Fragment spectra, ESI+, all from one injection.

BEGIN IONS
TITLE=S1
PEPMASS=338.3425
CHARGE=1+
57.070 12 C4H9+
69.070 13 C5H9+
71.086 11 C5H11+
81.070 13 C6H9+
83.086 23 C6H11+
85.101 8 C6H13+
95.086 14 C7H11+
97.065 5 C6H9O+
97.101 26 C7H13+
100.076 5 C5H10NO+
109.101 14 C8H13+
111.081 6 C7H11O+
111.117 15 C8H15+
114.091 7 C6H12NO+
121.102 12 C9H13+
123.117 8 C9H15+
125.133 3 C9H17+
128.107 8 C7H14NO+
135.117 14 C10H15+
137.133 6 C10H17+
139.112 6 C9H15O+
142.123 6 C8H16NO+
149.133 12 C11H17+
163.148 8 C12H19+
170.155 3 C10H20NO+
303.304 27 C22H39+ (H2O + NH3 lost)
321.316 38 C22H41O+ (NH3 lost)
338.342 100 C22H44NO+ (precursor)
END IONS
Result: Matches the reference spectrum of FA 22:1 amide: C22H43NO, ion [M+H]+. Compound class: fatty acid amide.

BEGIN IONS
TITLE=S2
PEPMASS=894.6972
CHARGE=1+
71.940 3
184.074 100 C5H15NO4P+
241.948 4
500.887 4
517.108 4
587.584 4
END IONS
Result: Fragments are those of a phosphatidylcholine. Mass fits PC 44:4, C52H96NO8P, as [M+H]+.

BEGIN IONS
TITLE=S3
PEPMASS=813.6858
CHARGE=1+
184.074 100 C5H15NO4P+
633.634 9 C46H81+
END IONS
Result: Level 3: SM 42:2;O2 | C47H93N2O6P | [M+H]+.

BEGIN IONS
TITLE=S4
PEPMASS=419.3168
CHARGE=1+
57.070 39 C4H9+
71.086 91 C5H11+
85.101 54 C6H13+
107.050 3
127.148 3
149.023 100 C8H5O3+
158.049 4
177.088 4
197.069 3
207.099 6
END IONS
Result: Best formula C26H42O4 as [M+H]+; not identified further.

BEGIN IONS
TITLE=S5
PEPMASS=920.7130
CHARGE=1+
184.073 100 C5H15NO4P+
END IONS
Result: Fragments are those of a phosphatidylcholine. Mass fits PC 46:5, C54H98NO8P, as [M+H]+. Only the total of carbons and double bonds is known.

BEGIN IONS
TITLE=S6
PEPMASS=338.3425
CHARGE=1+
57.070 14 C4H9+
69.070 13 C5H9+
71.086 9 C5H11+
81.070 11 C6H9+
83.086 21 C6H11+
85.101 6 C6H13+
95.086 15 C7H11+
97.101 24 C7H13+
100.076 6 C5H10NO+
109.101 10 C8H13+
111.080 3 C7H11O+
111.117 20 C8H15+
114.091 10 C6H12NO+
121.101 8 C9H13+
123.117 8 C9H15+
125.133 8 C9H17+
135.117 13 C10H15+
137.132 3 C10H17+
142.123 6 C8H16NO+
149.132 8 C11H17+
156.139 4 C9H18NO+
163.148 6 C12H19+
198.186 3 C12H24NO+
226.218 3 C14H28NO+
254.247 3
303.305 31 C22H39+ (H2O + NH3 lost)
321.315 38 C22H41O+ (NH3 lost)
338.342 100 C22H44NO+ (precursor)
END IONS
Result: C22H43NO, seen as [M+H]+: FA 22:1 amide. Belongs to fatty acid amide.

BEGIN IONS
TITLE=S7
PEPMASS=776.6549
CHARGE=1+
78.003 4
100.935 4
106.902 3
119.097 3
147.834 4
184.073 100 C5H15NO4P+
437.657 4
END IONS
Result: Level 3: PC O-36:0 | C44H90NO7P | [M+H]+. Only the total of carbons and double bonds is known.

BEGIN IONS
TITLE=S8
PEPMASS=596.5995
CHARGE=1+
240.882 13
266.282 13
284.295 95 C18H38NO+
302.306 52 C18H40NO2+
312.325 19 C20H42NO+
578.582 100
596.594 86 C38H78NO3+ (precursor)
END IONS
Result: Lipid Cer 38:0;O2 (C38H77NO3, [M+H]+), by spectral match. Compound class: ceramide.

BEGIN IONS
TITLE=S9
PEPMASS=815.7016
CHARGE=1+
184.074 100 C5H15NO4P+
END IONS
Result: C47H96N2O6P+; most likely C47H95N2O6P as [M+H]+. No structure assigned. Likely class: Sphingolipids.

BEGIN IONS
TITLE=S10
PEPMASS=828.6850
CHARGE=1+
184.073 100 C5H15NO4P+
END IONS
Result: ether phosphatidylcholine; PC O-40:2; C48H94NO7P; [M+H]+.

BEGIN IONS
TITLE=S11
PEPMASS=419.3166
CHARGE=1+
57.070 34 C4H9+
71.086 90 C5H11+
85.101 51 C6H13+
127.148 4 C9H19+
149.024 100 C8H5O3+
177.089 4
207.099 9
209.812 3
END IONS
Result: Level 4: C26H43O4+.

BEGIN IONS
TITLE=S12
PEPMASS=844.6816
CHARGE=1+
184.074 100 C5H15NO4P+
END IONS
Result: Level 3: PC 40:1 | C48H94NO8P | [M+H]+.

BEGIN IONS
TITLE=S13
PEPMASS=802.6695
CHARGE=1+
184.074 100 C5H15NO4P+
END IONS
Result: Level 3: PC O-38:1 | C46H92NO7P | [M+H]+.

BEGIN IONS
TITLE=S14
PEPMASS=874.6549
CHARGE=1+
123.129 4
229.177 4
264.774 4
503.188 5
689.646 100 C45H85O4+
END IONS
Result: Level 3: PS 42:1 | C48H92NO10P | [M+H]+.

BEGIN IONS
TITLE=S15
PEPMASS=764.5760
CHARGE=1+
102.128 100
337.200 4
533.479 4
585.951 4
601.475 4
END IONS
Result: No confident match or formula.

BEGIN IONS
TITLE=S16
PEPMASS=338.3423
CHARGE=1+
57.070 12 C4H9+
69.070 14 C5H9+
71.086 13 C5H11+
81.070 15 C6H9+
83.086 28 C6H11+
85.101 10 C6H13+
95.086 17 C7H11+
97.101 25 C7H13+
100.076 9 C5H10NO+
109.101 13 C8H13+
111.081 4 C7H11O+
111.117 16 C8H15+
114.091 13 C6H12NO+
121.101 9 C9H13+
123.117 4 C9H15+
125.096 4 C8H13O+
128.107 9 C7H14NO+
135.117 13 C10H15+
137.132 4 C10H17+
142.123 7 C8H16NO+
149.133 12 C11H17+
156.138 4 C9H18NO+
163.149 8 C12H19+
177.164 4 C13H21+
184.170 4 C11H22NO+
303.305 33 C22H39+ (H2O + NH3 lost)
321.315 34 C22H41O+ (NH3 lost)
338.342 100 C22H44NO+ (precursor)
END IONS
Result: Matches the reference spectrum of FA 22:1 amide: C22H43NO, ion [M+H]+.

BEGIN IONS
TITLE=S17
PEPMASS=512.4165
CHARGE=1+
59.061 8
89.060 90 C4H9O2+
133.086 100 C6H13O3+
138.055 10
177.112 38 C8H17O4+
256.264 32 C16H34NO+
264.008 11
279.750 7
283.263 14
293.977 8
327.202 77 C14H31O8+
342.102 8
END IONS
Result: Composition C26H58NO8+; not identified further. Likely class: Organooxygen compounds.

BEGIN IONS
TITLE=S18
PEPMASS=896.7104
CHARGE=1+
184.074 100 C5H15NO4P+
207.999 15
END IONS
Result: Lipid: PC 44:3 (C52H98NO8P, [M+H]+).

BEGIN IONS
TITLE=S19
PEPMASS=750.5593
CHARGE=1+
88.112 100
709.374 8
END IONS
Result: Not annotated.

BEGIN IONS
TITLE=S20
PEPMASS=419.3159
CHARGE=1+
57.070 38 C4H9+
71.086 100 C5H11+
83.073 4
85.101 49 C6H13+
107.049 4 C7H7O+
149.024 98 C8H5O3+
177.088 4
207.099 8
END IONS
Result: Formula only (level 4): ion C26H43O4+; adduct uncertain.

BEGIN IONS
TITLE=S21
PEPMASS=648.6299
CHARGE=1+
57.070 7 C4H9+
119.145 6
137.033 7
264.268 100 C18H34N+
282.280 15 C18H36NO+
347.179 16
348.181 12
441.292 33
442.295 49
552.987 7
592.399 13
630.614 7
END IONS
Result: Fragments are those of a ceramide. Mass fits Cer 18:1;O2/24:1, C42H81NO3, as [M+H]+.

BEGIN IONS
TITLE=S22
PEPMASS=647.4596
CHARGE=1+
57.070 1 C4H9+
347.177 2 C20H28O3P+
385.232 1
441.292 7
591.394 2 C38H56O3P+ (C4H8 lost)
647.459 100 C42H64O3P+ (precursor)
END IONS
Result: C42H64O3P+; most likely C42H63O3P as [M+H]+. No structure assigned. Likely class: Benzene and substituted derivatives.
Possible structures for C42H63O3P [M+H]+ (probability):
- 0.44 Irgafos 168, CC(C)(C)c1ccc(OP(Oc2ccc(C(C)(C)C)cc2C(C)(C)C)Oc2ccc(C(C)(C)C)cc2C(C)(C)C)c(C(C)(C)C)c1
- 0.03 tris(3,5-ditert-butylphenyl) phosphite, CC(C)(C)c1cc(OP(Oc2cc(C(C)(C)C)cc(C(C)(C)C)c2)Oc2cc(C(C)(C)C)cc(C(C)(C)C)c2)cc(C(C)(C)C)c1
- 0.53 not listed

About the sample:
Organism or sample type: Homo sapiens
MS platform: Thermo Q Exactive Orbitrap
Extract: butanol-methanol 1:1
Material: prostate cancer cells
Genotype: THEM6 knockout 2 (CRISPR)
Strain: 22Rv1
Run details: condition: 22rv1_T6_KO2; chromatography: Reversed phase; Acquity CSH C18 (100 x 2.1mm, 1.7um)
Title: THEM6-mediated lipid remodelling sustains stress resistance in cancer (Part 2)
